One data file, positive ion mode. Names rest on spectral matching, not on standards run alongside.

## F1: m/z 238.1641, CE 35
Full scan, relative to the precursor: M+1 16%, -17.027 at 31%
133.0853 = 100% C6H13O3+
89.0592 = 95% C4H9O2+
221.1375 = 34% C10H21O5+ (loss of NH3)
210.1231 = 22%
111.0912 = 13%
70.0648 = 12%
182.1288 = 8%
113.0706 = 8%
208.2316 = 7%
139.0860 = 7%
72.0372 = 6%
89.8957 = 6%
200.2233 = 6%
86.0598 = 6%
226.8091 = 6%
152.8548 = 5%
Likely formula C10H20O5 ([M+NH4]+, ion C10H24NO5+). (p = 0.98). RT 152 s.
Structure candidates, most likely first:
  46% 15-Crown-5, C1COCCOCCOCCOCCO1 as [M+NH4]+
  11% 1,2,5,8,11-pentaoxacyclopentadecane, C1CCOOCCOCCOCCOC1 as [M+NH4]+
  7% 2-[2-[2-[2-(2-aminoethoxy)ethoxy]ethoxy]ethoxy]ethanol, NCCOCCOCCOCCOCCO as [M+H]+
  4% 1,2,5,8,13-pentaoxacyclopentadecane, C1CCOCCOOCCOCCOC1 as [M+NH4]+
  3% C1COCCOCCOCCOCOC1 as [M+NH4]+ (in silico)
  29% other

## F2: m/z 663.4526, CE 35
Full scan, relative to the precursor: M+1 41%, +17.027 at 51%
495.2646 = 100% C30H40O4P+
607.3895 = 45% C38H56O4P+ (loss of C4H8)
439.2022 = 38% C26H32O4P+
551.3256 = 38% C34H48O4P+
663.4527 = 33% C42H64O4P+ (precursor)
383.1396 = 21% C22H24O4P+
327.0764 = 17%
147.0979 = 8%
425.7117 = 7%
Neutral formula C42H63O4P ([M+H]+); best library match Tris(2,4-di-tert-butylphenyl)phosphate, SMILES CC(C)(C)c1ccc(OP(=O)(Oc2ccc(C(C)(C)C)cc2C(C)(C)C)Oc2ccc(C(C)(C)C)cc2C(C)(C)C)c(C(C)(C)C)c1. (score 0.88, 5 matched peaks). RT 153 s.

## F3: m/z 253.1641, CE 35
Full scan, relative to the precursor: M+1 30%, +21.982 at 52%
89.0592 = 100% C4H9O2+
103.0384 = 40% C4H7O3+
59.0488 = 38% C3H7O+
98.9837 = 37%
133.0851 = 34% C6H13O3+
123.0810 = 16%
Likely formula C11H24O6 ([M+H]+, ion C11H25O6+). Likely class: Organooxygen compounds. (p = 0.99). RT 154 s.
Structure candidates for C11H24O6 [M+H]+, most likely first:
  9% 2,5,8,11,14-Pentaoxahexadecan-16-ol, COCCOCCOCCOCCOCCO
  3% COCCOCCOCOCCOCCOC
  88% other

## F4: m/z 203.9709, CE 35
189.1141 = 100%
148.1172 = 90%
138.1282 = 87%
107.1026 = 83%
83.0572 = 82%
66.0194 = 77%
Not annotated. RT 154 s.

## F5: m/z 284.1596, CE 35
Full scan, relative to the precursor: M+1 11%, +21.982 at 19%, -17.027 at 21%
181.1327 = 100% C10H17N2O+
153.1379 = 57% C9H17N2+
113.0704 = 33% C5H9N2O+
125.0704 = 29% C6H9N2O+
124.1114 = 18% C8H14N+
69.0695 = 15% C5H9+
114.0543 = 14% C5H8NO2+
209.1277 = 10% C11H17N2O2+ (loss of C2H5NO2)
163.1221 = 9% C10H15N2+
98.0595 = 7% C5H8NO+
138.1295 = 6%
81.0696 = 5% C6H9+
124.1063 = 5%
72.0805 = 5% C4H10N+
90.1087 = 5%
89.0594 = 5% C4H9O2+
86.0958 = 5% C5H12N+
Tentative composition C13H22N3O4+. This ion alone may not settle the call. (p = 0.68). RT 155 s.

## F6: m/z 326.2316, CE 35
76.0388 = 100% C2H6NO2+
186.2206 = 74% C12H28N+
81.0693 = 59% C6H9+
215.1784 = 54% C16H23+
233.1889 = 47% C16H25O+ (loss of C2H7NO3)
147.1160 = 43% C11H15+
93.0694 = 37% C7H9+
67.0538 = 35% C5H7+
107.0850 = 35% C8H11+
95.0848 = 30% C7H11+
126.0908 = 28% C7H12NO+
165.1264 = 28% C11H17O+
105.0692 = 27% C8H9+
79.0537 = 26% C6H7+
133.1006 = 24% C10H13+
135.1162 = 24% C10H15+
91.0537 = 24% C7H7+
86.0960 = 23% C5H12N+
149.1316 = 21% C11H17+
121.1005 = 21% C9H13+
119.0849 = 20% C9H11+
240.1579 = 19% C13H22NO3+ (loss of C5H10O)
Ion formula C18H32NO4+; adduct and structure open. (p = 0.99). RT 155 s.

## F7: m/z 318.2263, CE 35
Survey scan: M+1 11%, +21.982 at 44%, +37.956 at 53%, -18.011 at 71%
76.0388 = 100% C2H6NO2+
189.1629 = 34% C14H21+
95.0850 = 30% C7H11+
282.2058 = 29% C16H28NO3+ (loss of 2 H2O)
243.1949 = 29% C14H27O3+ (loss of C2H5NO2)
81.0695 = 27% C6H9+
105.0692 = 25% C8H9+
109.1006 = 25% C8H13+
67.0538 = 22% C5H7+
123.1164 = 21% C9H15+
133.1000 = 20% C10H13+
119.0852 = 20% C9H11+
69.0695 = 19% C5H9+
86.0961 = 19% C5H12N+
91.0539 = 15% C7H7+
107.0850 = 14% C8H11+
207.1735 = 12% C14H23O+
71.0852 = 11% C5H11+
84.0803 = 11% C5H10N+
59.0600 = 11%
134.1033 = 11%
Likely formula C16H31NO5 ([M+H]+, ion C16H32NO5+). (p = 0.84). RT 155 s.

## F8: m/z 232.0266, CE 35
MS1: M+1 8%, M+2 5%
152.0699 = 100% C8H10NO2+ (piece *Oc1ccc(NC(C)=O)cc1)
110.0595 = 66% C6H8NO+
232.0266 = 8% C8H10NO5S+ (precursor)
111.0435 = 3% C6H7O2+
93.0330 = 3% C6H5O+
92.0489 = 2% C6H6N+
108.0438 = 2% C6H6NO+
65.0382 = 2% C5H5+
214.1430 = 2%
134.0592 = 1% C8H8NO+ (piece *c1ccc(NC(C)=O)cc1)
Level 2: Paracetamol sulfate | C8H9NO5S | [M+H]+ | CC(=O)Nc1ccc(OS(=O)(=O)O)cc1. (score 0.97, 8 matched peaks). RT 156 s.

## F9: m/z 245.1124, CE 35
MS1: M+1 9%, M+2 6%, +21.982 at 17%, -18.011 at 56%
128.0700 = 100% C6H10NO2+
139.0860 = 9% C7H11N2O+
84.0803 = 8% C5H10N+
86.0960 = 6% C5H12N+
167.0808 = 5% C8H11N2O2+ (loss of C2H6O3)
82.0647 = 4% C5H8N+
70.0647 = 4% C4H8N+
156.0648 = 3%
128.1064 = 2%
129.0733 = 2%
199.1071 = 1%
72.0804 = 1%
Likely formula C10H16N2O5 ([M+H]+, ion C10H17N2O5+). (p = 0.97). RT 156 s.

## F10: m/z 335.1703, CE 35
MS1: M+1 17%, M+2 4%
335.1699 = 100% C16H23N4O4+ (precursor)
208.1071 = 81% C10H14N3O2+
236.1019 = 76% C11H14N3O3+ (loss of C5H9NO)
72.0803 = 48% C4H10N+
210.1227 = 46% C10H16N3O2+
151.0858 = 45% C8H11N2O+
179.0807 = 33% C9H11N2O2+
139.0859 = 27% C7H11N2O+
207.0754 = 17% C10H11N2O3+
139.0495 = 12% C6H7N2O2+
70.0647 = 11% C4H8N+
220.1767 = 9%
111.0545 = 7% C5H7N2O+
180.1122 = 7% C9H14N3O+
307.1752 = 6% C15H23N4O3+ (loss of CO)
236.1382 = 6% C12H18N3O2+ (loss of C4H5NO2)
299.1992 = 6%
81.0694 = 6% C6H9+
167.0806 = 5% C8H11N2O2+
91.0537 = 5% C7H7+
317.2100 = 5%
67.0538 = 4% C5H7+
Likely formula C16H22N4O4 ([M+H]+, ion C16H23N4O4+). (p = 0.93). RT 156 s.

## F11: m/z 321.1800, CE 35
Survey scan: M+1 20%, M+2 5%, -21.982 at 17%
168.1012 = 100% C9H14NO2+
108.0802 = 95% C7H10N+
150.0907 = 89% C9H12NO+
178.0855 = 46% C10H12NO2+
275.1745 = 42% C16H23N2O2+ (loss of CH2O2)
126.0908 = 41% C7H12NO+
136.0750 = 40% C8H10NO+
83.0851 = 35% C6H11+
303.1693 = 27% C17H23N2O3+ (loss of H2O)
196.0961 = 22% C10H14NO3+
233.1639 = 10% C14H21N2O+ (loss of C3H4O3)
321.1802 = 9% C17H25N2O4+ (precursor)
285.1595 = 7%
293.1852 = 5% C16H25N2O3+ (loss of CO)
122.0961 = 5% C8H12N+
134.0958 = 4% C9H12N+
279.3200 = 3%
264.0733 = 3%
271.9631 = 2%
195.8578 = 2%
309.1200 = 2%
275.0811 = 2%
Likely formula C17H24N2O4 ([M+H]+, ion C17H25N2O4+). (p = 0.91). RT 157 s.

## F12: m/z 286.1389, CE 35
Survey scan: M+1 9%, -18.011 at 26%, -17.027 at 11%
98.0595 = 100% C5H8NO+
70.0647 = 63% C4H8N+
126.0543 = 41% C6H8NO2+
169.0964 = 28% C8H13N2O2+
268.1283 = 14% C12H18N3O4+ (loss of H2O)
130.0856 = 13% C6H12NO2+
86.0959 = 7% C5H12N+
197.0911 = 6% C9H13N2O3+ (loss of C3H7NO2)
183.0753 = 5% C8H11N2O3+
187.1069 = 5% C8H15N2O3+ (loss of C4H5NO2)
155.0806 = 4% C7H11N2O2+
240.1333 = 3%
127.0857 = 3%
90.0546 = 3%
104.0699 = 2%
241.1179 = 2%
101.0594 = 2%
72.0804 = 2%
186.2201 = 2%
283.7227 = 2%
74.9916 = 2%
206.1337 = 1%
Likely formula C12H19N3O5 ([M+H]+, ion C12H20N3O5+). (p = 0.98). RT 157 s.
Structure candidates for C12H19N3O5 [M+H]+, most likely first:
  22% CC(NC(=O)C(C)NC(=O)C1CCCN1C=O)C(=O)O (in silico)
  78% other

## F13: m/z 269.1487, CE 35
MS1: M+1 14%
128.0699 = 100% C6H10NO2+
70.0647 = 18% C4H8N+
116.0700 = 13% C5H10NO2+
97.0643 = 9% C6H9O+
209.1167 = 3%
117.0540 = 3%
84.0804 = 3%
121.1008 = 3%
139.0861 = 3%
126.0541 = 3%
130.0059 = 3%
167.1171 = 3%
144.0648 = 3%
86.0959 = 3%
84.0440 = 3%
118.0491 = 3%
71.0682 = 3%
241.1546 = 2%
83.0486 = 2%
Tentative composition C13H21N2O4+. (p = 0.79). RT 157 s.

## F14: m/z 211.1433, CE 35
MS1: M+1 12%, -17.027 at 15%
98.0595 = 100% C5H8NO+
70.0647 = 54% C4H8N+
126.0543 = 14% C6H8NO2+ (loss of C5H11N)
211.1430 = 6% C11H19N2O2+ (precursor)
112.0752 = 6% C6H10NO+ (loss of C5H9NO)
69.0696 = 3%
96.8863 = 2%
76.8900 = 2%
129.8688 = 2%
115.1154 = 2%
Ion formula C11H19N2O2+; adduct and structure open. (p = 1.00). RT 157 s.

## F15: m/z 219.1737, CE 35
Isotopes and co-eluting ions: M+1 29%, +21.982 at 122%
219.1734 = 100% C15H23O+ (precursor)
203.1421 = 28% C14H19O+ (loss of CH4)
133.1006 = 12% C10H13+ (loss of C5H10O)
119.0849 = 11% C9H11+
87.0434 = 8%
91.0539 = 7% C7H7+
162.1143 = 7%
117.0691 = 6% C9H9+
81.0695 = 6% C6H9+
79.0538 = 6% C6H7+
121.1008 = 5% C9H13+ (loss of C6H10O)
161.1315 = 5% C12H17+ (loss of C3H6O)
92.0476 = 4%
161.1062 = 4%
105.0695 = 4% C8H9+
76.0254 = 4%
88.0920 = 4%
212.2160 = 4%
55.0538 = 4% C4H7+
55.0366 = 4%
139.0945 = 4%
187.1112 = 4%
Ion formula C15H23O+; adduct and structure open. (p = 1.00). RT 157 s.
Structure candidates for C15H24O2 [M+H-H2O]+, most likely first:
  13% 3,5-Di-tert-butyl-4-hydroxybenzyl alcohol, CC(C)(C)c1cc(CO)cc(C(C)(C)C)c1O
  87% other

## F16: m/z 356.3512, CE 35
356.3514 = 100% C22H46NO2+ (precursor)
86.0959 = 71% C5H12N+
70.0647 = 60% C4H8N+
72.0803 = 25% C4H10N+
128.0702 = 19%
215.1375 = 19%
129.1019 = 17%
132.1009 = 17% C6H14NO2+
149.1622 = 14%
93.9878 = 13%
153.9889 = 13%
211.0264 = 13%
89.0594 = 13%
105.0072 = 13%
340.0551 = 12%
97.0285 = 12%
213.1186 = 12%
Ion formula C22H46NO2+; adduct and structure open. (p = 0.94). RT 158 s.

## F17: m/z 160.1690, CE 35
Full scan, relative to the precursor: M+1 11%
100.1115 = 100% C6H14N+ (loss of C3H8O)
160.1689 = 33% C9H22NO+ (precursor)
58.0648 = 32% C3H8N+
57.0695 = 6% C4H9+
142.1583 = 5% C9H20N+ (loss of H2O)
104.1064 = 4% C5H14NO+ (loss of C4H8)
100.0751 = 2%
86.0959 = 1%
Likely formula C9H21NO ([M+H]+, ion C9H22NO+). (p = 0.98). RT 158 s.
Structure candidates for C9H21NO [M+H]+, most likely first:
  15% 4-[butyl(methyl)amino]butan-2-ol, CCCCN(C)CCC(C)O (in silico)
  85% other

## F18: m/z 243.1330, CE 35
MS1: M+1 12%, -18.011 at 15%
128.0700 = 100% C6H10NO2+
129.0733 = 10%
72.0804 = 9% C4H10N+
156.0646 = 6% C7H10NO3+ (loss of C4H9NO)
86.0959 = 6% C5H12N+
199.1068 = 6% C9H15N2O3+ (loss of C2H4O)
84.0803 = 5% C5H10N+
70.0647 = 5% C4H8N+
82.0648 = 5% C5H8N+
212.1102 = 3%
55.0540 = 2%
154.8749 = 2%
59.0485 = 2%
128.1066 = 2%
157.0831 = 2%
Likely formula C11H18N2O4 ([M+H]+, ion C11H19N2O4+). (p = 0.87). RT 158 s.

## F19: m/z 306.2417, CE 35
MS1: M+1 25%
219.1735 = 100% C15H23O+ (loss of C4H9NO)
203.1421 = 14% C14H19O+
88.0751 = 10% C4H10NO+
306.2412 = 5% C19H32NO2+ (precursor)
167.0854 = 2%
299.0417 = 2%
174.2173 = 2%
175.2250 = 2%
Ion formula C19H32NO2+; adduct and structure open. Likely class: Benzene and substituted derivatives. (p = 1.00). RT 159 s.

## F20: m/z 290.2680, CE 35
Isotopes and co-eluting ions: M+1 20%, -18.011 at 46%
290.2679 = 100% C16H36NO3+ (precursor)
242.2469 = 44% C15H32NO+ (loss of CH4O2)
88.0752 = 24% C4H10NO+
122.0806 = 7% C4H12NO3+
74.0596 = 6% C3H8NO+
118.0857 = 5% C5H12NO2+
58.0648 = 4% C3H8N+
57.0696 = 4% C4H9+
60.0079 = 3% CH2NO2+
205.1714 = 2%
88.1204 = 2%
192.1262 = 2%
86.0371 = 2%
Ion formula C16H36NO3+; adduct and structure open. (p = 0.99). RT 159 s.

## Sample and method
Organism or sample type: Homo sapiens
Instrument: Obitrap ID-X Tribrid
This injection: clinical group: deceased body donor; time: 2-10 days (fresh, pre-placement); decomposition stage: Fresh; method: HILIC, positive ESI, metabolomics; material: tibial bone
Project: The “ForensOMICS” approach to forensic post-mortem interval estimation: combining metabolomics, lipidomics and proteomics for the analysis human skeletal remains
